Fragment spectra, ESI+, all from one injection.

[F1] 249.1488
strong (>30%): 85.0650 [C5H9O+] 249.1488 [C15H21O3+ (precursor)]
medium (5-30%): 135.0806 [C9H11O+] 149.0600 [C9H9O2+] 175.1120 [C12H15O+] 231.1384 [C15H19O2+] 189.1276 [C13H17O+] 107.0492 [C7H7O+] 203.1432 [C14H19O+]
weak (<5%): 179.0707 [C10H11O3+] 171.1171 [C13H15+] 119.0857 121.1013 133.1013
ID: Ion formula C15H21O3+; adduct and structure open. (p = 1.00). Eluted at 580 s.

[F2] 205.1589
strong (>30%): 205.1590 [C14H21O+ (precursor)]
medium (5-30%): 145.1013 [C11H13+] 163.1119 [C11H15O+] 121.1014 [C9H13+] 147.1171 [C11H15+]
weak (<5%): 107.0857 [C8H11+] 135.0806 [C9H11O+] 187.1119 131.0856 [C10H11+] 159.1175 [C12H15+] 149.0966 [C10H13O+] 105.0700 [C8H9+] 187.1480 [C14H19+] 95.0855 [C7H11+]
ID: Ion formula C14H21O+; adduct and structure open. (p = 1.00). Eluted at 581 s.

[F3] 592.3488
strong (>30%): 144.0658 [C6H10NO3+] 190.0712 [C7H12NO5+] 130.0501 [C5H8NO3+] 134.0813 [C5H12NO3+]
medium (5-30%): 592.3500 [C32H50NO9+ (precursor)] 116.0708 [C5H10NO2+] 102.0551 [C4H8NO2+] 282.1190 [C10H20NO8+] 98.0602 [C5H8NO+]
weak (<5%): 162.0765 [C6H12NO4+] 91.0545 172.0605 105.0700 93.0700
ID: Formula only (level 4): ion C32H50NO9+; adduct uncertain. Eluted at 583 s.

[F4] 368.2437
strong (>30%): 333.2065 [C20H29O4+] 315.1959 [C20H27O3+]
medium (5-30%): 171.1170 [C13H15+] 185.1328 [C14H17+] 123.0807 [C8H11O+] 219.1385 [C14H19O2+] 291.1957 [C18H27O3+] 189.1276 [C13H17O+] 297.1852 [C20H25O2+] 305.2111 [C19H29O3+] 95.0856 [C7H11+] 351.2171 [C20H31O5+] 273.1851 [C18H25O2+] 119.0856 [C9H11+]
ID: Likely formula C20H30O5 ([M+NH4]+, ion C20H34NO5+). (p = 0.99). Eluted at 584 s.

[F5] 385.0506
strong (>30%): 98.9843
medium (5-30%): 174.9924 251.0004 135.0572
weak (<5%): 107.0856 [C8H11+] 93.0701 [C7H9+] 105.0700 119.0854 145.1016 81.0702 95.0856 131.0860 91.0544 109.1012
ID: Likely formula C12H24Cl3O5P ([M+H]+, ion C12H25Cl3O5P+). (p = 0.90). Eluted at 584 s.
Chance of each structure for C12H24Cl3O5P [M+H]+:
  CC(CCl)OCC(C)OP(=O)(OC(C)CCl)OC(C)CCl (in silico) 0.06
  3-(3-chloropropoxy)propyl bis(3-chloropropyl) phosphate, O=P(OCCCCl)(OCCCCl)OCCCOCCCCl 0.04
  CC(Cl)COC(C)COP(=O)(OCC(C)Cl)OCC(C)Cl (in silico) 0.03
  not listed 0.87

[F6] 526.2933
strong (>30%): 385.2743 [C25H37O3+]
medium (5-30%): 91.0544 [C7H7+] 93.0701 [C7H9+] 79.0545 [C6H7+] 81.0702 [C6H9+] 105.0700 [C8H9+] 119.0857 [C9H11+] 95.0857 [C7H11+] 131.0857 [C10H11+] 107.0857 [C8H11+] 117.0700 [C9H9+] 145.1013 [C11H13+] 133.1014 [C10H13+] 121.1013 [C9H13+]
ID: Lipid: LPE 22:6 (C27H44NO7P, [M+H]+). The chain is known only by its carbons and double bonds. Eluted at 585 s.

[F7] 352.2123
strong (>30%): 285.1491 [C18H21O3+] 303.1598 [C18H23O4+] 257.1539 [C17H21O2+] 275.1646 [C17H23O3+] 231.1748 [C16H23O+] 317.1750 [C19H25O4+] 271.1694 [C18H23O2+] 335.1851 [C19H27O5+]
medium (5-30%): 243.1749 [C17H23O+] 229.1591 [C16H21O+] 95.0858 [C7H11+] 259.1700 [C17H23O2+] 81.0701 [C6H9+] 317.2112
ID: Ion formula C19H30NO5+; adduct and structure open. (p = 1.00). Eluted at 586 s.

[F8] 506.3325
strong (>30%): 217.1953 [C16H25+] 269.1752 [C15H25O4+] 95.0857 [C7H11+] 301.2026 235.2064 [C16H27O+] 125.0963 [C8H13O+] 287.1860 [C15H27O5+] 81.0702 [C6H9+] 471.2985 107.0856 [C8H11+] 97.1013 [C7H13+] 109.1016 [C8H13+] 133.1013 [C10H13+] 121.1014 [C9H13+]
ID: Likely formula C25H44O9 ([M+NH4]+, ion C25H48NO9+). (p = 0.99). Eluted at 586 s.

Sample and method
Source given for the study: Ocean Environmental Samples
MS platform: Q Exactive
Method: Q Exactive
Study: 220420 EcoHABMBARI0421 EnvMetabOrbi
Tags: Ocean
Repository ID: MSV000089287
